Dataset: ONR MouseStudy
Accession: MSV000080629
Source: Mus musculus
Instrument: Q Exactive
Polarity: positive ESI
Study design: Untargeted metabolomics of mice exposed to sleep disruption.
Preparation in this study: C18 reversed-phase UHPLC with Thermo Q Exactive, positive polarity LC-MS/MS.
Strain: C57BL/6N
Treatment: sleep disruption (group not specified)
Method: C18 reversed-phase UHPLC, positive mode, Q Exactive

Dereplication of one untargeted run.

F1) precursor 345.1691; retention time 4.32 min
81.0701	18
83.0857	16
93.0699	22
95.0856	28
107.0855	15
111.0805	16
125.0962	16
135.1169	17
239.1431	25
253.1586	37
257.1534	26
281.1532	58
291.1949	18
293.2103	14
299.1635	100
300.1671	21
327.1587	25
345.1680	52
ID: The ion is C20H25O5+. Estimated probability 0.99.
Fragment ions: m/z 345.1680 precursor; m/z 327.1587 C20H23O4+ (H2O lost); m/z 299.1635 C19H23O3+ (CH2O2 lost); m/z 281.1532 C19H21O2+ (CH2O2 + H2O lost); m/z 257.1534 C17H21O2+ (C3H4O3 lost); m/z 253.1586 C18H21O+ (C2H4O4 lost); m/z 239.1431 C17H19O+; m/z 135.1169 C10H15+; m/z 125.0962 C8H13O+; m/z 111.0805 C7H11O+; m/z 107.0855 C8H11+; m/z 95.0856 C7H11+; m/z 93.0699 C7H9+; m/z 83.0857 C6H11+; m/z 81.0701 C6H9+

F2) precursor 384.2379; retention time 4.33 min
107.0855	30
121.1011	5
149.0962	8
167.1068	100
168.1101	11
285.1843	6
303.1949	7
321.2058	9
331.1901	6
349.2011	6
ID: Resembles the [M+NH4]+ spectrum of 9-hydroxy-7-(2-hydroxypropan-2-yl)-1,4a-dimethyl-2,3,4,9,10,10a-hexahydrophenanthrene-1-carboxylic acid (CC(C)(O)c1ccc2c(c1)C(O)CC1C(C)(C(=O)O)CCCC21C, m/z 350.2326); the precursor differs by +H2O2. Ion C20H34NO6+, neutral C20H30O6. Reads as two hydroxyls across a double bond. The formula is firmer than the structure.
Fragment ions: m/z 349.2011 C20H29O5+ (H2O + NH3 lost); m/z 331.1901 C20H27O4+ (2 H2O + NH3 lost); m/z 321.2058 C19H29O4+ (CH5NO2 lost); m/z 303.1949 C19H27O3+ (CH7NO3 lost); m/z 285.1843 C19H25O2+ (CH9NO4 lost); m/z 167.1068 C10H15O2+; m/z 149.0962 C10H13O+; m/z 121.1011 C9H13+; m/z 107.0855 C8H11+

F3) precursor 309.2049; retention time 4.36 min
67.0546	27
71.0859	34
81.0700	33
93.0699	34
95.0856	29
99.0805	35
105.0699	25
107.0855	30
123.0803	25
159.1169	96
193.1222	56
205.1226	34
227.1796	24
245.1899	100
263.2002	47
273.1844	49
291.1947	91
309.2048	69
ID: The ion is C18H29O4+. Estimated probability 0.99.
Fragment ions: m/z 309.2048 precursor; m/z 291.1947 C18H27O3+ (H2O lost); m/z 273.1844 C18H25O2+ (2 H2O lost); m/z 263.2002 C17H27O2+ (CH2O2 lost); m/z 245.1899 C17H25O+ (CH2O2 + H2O lost); m/z 227.1796 C17H23+ (CH6O4 lost); m/z 205.1226 C13H17O2+; m/z 193.1222 C12H17O2+; m/z 159.1169 C12H15+; m/z 123.0803 C8H11O+; m/z 107.0855 C8H11+; m/z 105.0699 C8H9+; m/z 99.0805 C6H11O+; m/z 95.0856 C7H11+; m/z 93.0699 C7H9+; m/z 81.0700 C6H9+; m/z 71.0859 C5H11+; m/z 67.0546 C5H7+

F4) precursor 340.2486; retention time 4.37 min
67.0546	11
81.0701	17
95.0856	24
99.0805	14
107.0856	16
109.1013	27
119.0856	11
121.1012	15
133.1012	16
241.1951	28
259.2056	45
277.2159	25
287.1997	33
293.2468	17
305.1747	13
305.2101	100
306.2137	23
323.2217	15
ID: Ion C19H34NO4+, likely [M+NH4]+ of C19H30O4; structure open. Estimated probability 0.96.
Fragment ions: m/z 323.2217 C19H31O4+ (NH3 lost); m/z 305.2101 C19H29O3+ (H2O + NH3 lost); m/z 287.1997 C19H27O2+ (2 H2O + NH3 lost); m/z 277.2159 C18H29O2+ (CH5NO2 lost); m/z 259.2056 C18H27O+ (CH7NO3 lost); m/z 241.1951 C18H25+ (CH9NO4 lost); m/z 133.1012 C10H13+; m/z 121.1012 C9H13+; m/z 119.0856 C9H11+; m/z 109.1013 C8H13+; m/z 107.0856 C8H11+; m/z 99.0805 C6H11O+; m/z 95.0856 C7H11+; m/z 81.0701 C6H9+; m/z 67.0546 C5H7+

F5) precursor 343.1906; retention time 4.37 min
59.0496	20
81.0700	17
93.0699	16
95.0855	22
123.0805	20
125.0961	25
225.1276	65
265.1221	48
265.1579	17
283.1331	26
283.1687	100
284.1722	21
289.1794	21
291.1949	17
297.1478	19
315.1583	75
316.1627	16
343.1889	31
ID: Ion formula probably C21H27O4+. Estimated probability 0.63.
Fragment ions: m/z 343.1889 precursor; m/z 315.1583 C19H23O4+ (C2H4 lost); m/z 297.1478 C19H21O3+ (C2H6O lost); m/z 289.1794 C18H25O3+ (C3H2O lost); m/z 283.1687 C19H23O2+ (C2H4O2 lost); m/z 283.1331 C18H19O3+ (C3H8O lost); m/z 265.1579 C19H21O+ (C2H6O3 lost); m/z 265.1221 C18H17O2+ (C3H10O2 lost); m/z 225.1276 C16H17O+; m/z 125.0961 C8H13O+; m/z 123.0805 C8H11O+; m/z 95.0855 C7H11+; m/z 93.0699 C7H9+; m/z 81.0700 C6H9+; m/z 59.0496 C3H7O+
